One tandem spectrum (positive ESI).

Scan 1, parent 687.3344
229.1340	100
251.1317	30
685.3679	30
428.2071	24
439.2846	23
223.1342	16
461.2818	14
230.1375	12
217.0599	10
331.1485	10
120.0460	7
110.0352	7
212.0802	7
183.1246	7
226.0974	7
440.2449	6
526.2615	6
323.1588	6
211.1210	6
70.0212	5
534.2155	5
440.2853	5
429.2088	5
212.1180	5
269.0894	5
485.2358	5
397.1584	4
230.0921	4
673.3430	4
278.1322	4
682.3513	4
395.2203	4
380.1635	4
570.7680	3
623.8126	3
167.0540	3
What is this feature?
Best formula C35H40F2N10O3 as [M+H]+; not identified further. Observed at 193 s.
Annotated peaks: 120.0460 C4H7FNO2+ | 211.1210 C6H16FN4O3+ | 223.1342 C11H16FN4+ | 323.1588 C12H19N8O3+ | 534.2155 C26H26F2N9O2+

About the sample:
Sample origin: Paenibacillus
MS platform: impact HD
Study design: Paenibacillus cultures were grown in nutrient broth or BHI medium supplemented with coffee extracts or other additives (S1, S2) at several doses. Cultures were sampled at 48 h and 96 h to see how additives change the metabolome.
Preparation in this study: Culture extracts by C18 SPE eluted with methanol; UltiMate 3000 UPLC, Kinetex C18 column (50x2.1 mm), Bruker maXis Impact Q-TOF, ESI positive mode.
Medium: BHI
Time: 96 h
Material: bacterial culture extract
Study: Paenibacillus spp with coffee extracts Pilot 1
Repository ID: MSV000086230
